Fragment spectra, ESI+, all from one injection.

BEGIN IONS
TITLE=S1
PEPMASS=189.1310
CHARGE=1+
127.1119 100 C8H15O+
99.0806 52 C6H11O+
189.1307 46 C10H21OS+ (precursor)
END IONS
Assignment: Likely formula C10H21OS ([M]+, ion C10H21OS+). (p = 0.81). Eluted at 4.2 min.
Candidates for C10H21OS [M]+, with the chance of each: CCCCCC(=O)CC[S+](C)C (in silico) 15%; something else 85%

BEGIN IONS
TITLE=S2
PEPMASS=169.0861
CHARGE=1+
109.0649 100 C7H9O+
81.0701 39 C6H9+
123.0805 27 C8H11O+
111.0441 13 C6H7O2+
79.0545 8 C6H7+
END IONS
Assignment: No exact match. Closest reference: Vanylglycol, COc1cc(C(O)CO)ccc1O ([M+H-H2O]+ 167.0703), shifted by +2.0157 (+H2). That gives C9H13O3+. Treat the relationship as a lead only. Eluted at 4.2 min.

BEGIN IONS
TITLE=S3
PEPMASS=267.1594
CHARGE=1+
203.1434 100 C14H19O+
165.0913 60 C10H13O2+
249.1491 59 C15H21O3+
221.1539 40 C14H21O2+
175.1483 32 C13H19+
107.0857 31 C8H11+
267.1600 28 C15H23O4+ (precursor)
231.1382 24 C15H19O2+
121.1014 23 C9H13+
161.0964 21 C11H13O+
147.0806 21 C10H11O+
119.0857 20 C9H11+
133.1014 18 C10H13+
193.0862 17 C11H13O3+
177.1640 16
207.1015 15
189.0913 14
175.0757 13
135.0806 13
249.1125 12
109.1014 11
93.0701 11 C7H9+
END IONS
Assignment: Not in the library, but it fragments like Terrecyclic Acid (C=C1C(=O)CC2C3CCC(C(=O)O)C12CC3(C)C) offset by +18.0106 = +H2O. Ion formula C15H23O4+. The link is tentative. Eluted at 6.1 min.

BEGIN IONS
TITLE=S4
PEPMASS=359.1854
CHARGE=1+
359.1847 100 C21H27O5+ (precursor)
291.1962 26
95.0857 24 C7H11+
123.0802 23 C8H11O+
119.0855 22 C9H11+
121.1012 19 C9H13+
81.0701 18 C6H9+
97.0647 17 C6H9O+
109.0648 17 C7H9O+
95.0491 17 C6H7O+
107.0856 15 C8H11+
161.0967 14 C11H13O+
109.1014 14 C8H13+
135.0805 14 C9H11O+
143.0856 13 C11H11+
189.0917 13 C12H13O2+
273.1849 13 C18H25O2+
127.0753 13 C7H11O2+
133.1013 13 C10H13+
145.1012 12 C11H13+
147.1171 12 C11H15+
85.0649 11 C5H9O+
END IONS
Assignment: Ion formula C21H27O5+; adduct and structure open. (p = 0.99). Eluted at 7.9 min.

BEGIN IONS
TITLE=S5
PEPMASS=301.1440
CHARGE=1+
177.0913 100 C11H13O2+
301.1443 84 C18H21O4+ (precursor)
149.0963 23 C10H13O+
241.1431 15
209.1171 10 C12H17O3+
115.0391 9 C5H7O3+
269.1390 8
137.0599 6 C8H9O2+
131.0856 5 C10H11+
283.1695 4
END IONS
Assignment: Ion formula C18H21O4+; adduct and structure open. (p = 0.99). Eluted at 9.0 min.

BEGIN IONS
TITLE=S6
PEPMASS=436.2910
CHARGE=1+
401.2541 100 C21H37O7+
125.0962 71 C8H13O+
217.1438 52 C11H21O4+
97.1013 49 C7H13+
259.1542 43 C13H23O5+
203.1279 42 C10H19O4+
189.1123 22 C9H17O4+
107.0857 22 C8H11+
153.0912 13 C9H13O2+
135.0806 12 C9H11O+
83.0857 12 C6H11+
79.0545 11 C6H7+
171.1018 10 C9H15O3+
199.1328 9 C11H19O3+
227.1277 9 C12H19O4+
369.2274 8 C20H33O6+
143.1068 7 C8H15O2+
81.0701 7 C6H9+
157.1226 4 C9H17O2+
93.0701 4 C7H9+
END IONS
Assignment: Likely formula C21H38O8 ([M+NH4]+, ion C21H42NO8+). (p = 0.98). Eluted at 9.1 min.

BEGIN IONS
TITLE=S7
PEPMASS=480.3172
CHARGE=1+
399.2383 100 C21H35O7+
227.1279 40 C12H19O4+
109.1013 27 C8H13+
125.0962 22 C8H13O+
189.1122 19 C9H17O4+
97.1013 12 C7H13+
416.2640 9 C21H38NO7+
173.1173 8 C9H17O3+
171.1017 7 C9H15O3+
155.1069 7 C9H15O2+
107.0857 7 C8H11+
81.0701 5 C6H9+
119.0856 5 C9H11+
83.0856 5 C6H11+
95.0856 5 C7H11+
135.0805 4 C9H11O+
END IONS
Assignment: Likely formula C23H42O9 ([M+NH4]+, ion C23H46NO9+). (p = 0.94). Eluted at 9.5 min.

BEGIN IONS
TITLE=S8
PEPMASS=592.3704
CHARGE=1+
227.1280 100 C12H19O4+
125.0962 92 C8H13O+
189.1123 88 C9H17O4+
387.2382 68 C20H35O7+
97.1013 61 C7H13+
369.2276 51 C20H33O6+
415.2332 40 C21H35O8+
171.1017 34 C9H15O3+
539.3218 31 C29H47O9+
557.3330 29 C29H49O10+
245.1386 26 C12H21O5+
89.0598 22 C4H9O2+
107.0856 18 C8H11+
153.0912 16 C9H13O2+
83.0857 15 C6H11+
133.0860 15 C6H13O3+
397.2226 14
143.1068 13 C8H15O2+
495.3902 11
79.0545 8 C6H7+
135.0805 8 C9H11O+
81.0702 7 C6H9+
END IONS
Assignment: Likely formula C29H50O11 ([M+NH4]+, ion C29H54NO11+). (p = 0.98). Eluted at 9.6 min.

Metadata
Source given for the study: environmental samples
Mass spectrometer: Q Exactive
Study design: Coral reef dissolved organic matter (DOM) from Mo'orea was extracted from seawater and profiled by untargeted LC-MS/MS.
Setting: coral reef, Mo'orea
Material: seawater DOM (PPL extract)
Method: Q Exactive LC-MS/MS, PPL extract
Study: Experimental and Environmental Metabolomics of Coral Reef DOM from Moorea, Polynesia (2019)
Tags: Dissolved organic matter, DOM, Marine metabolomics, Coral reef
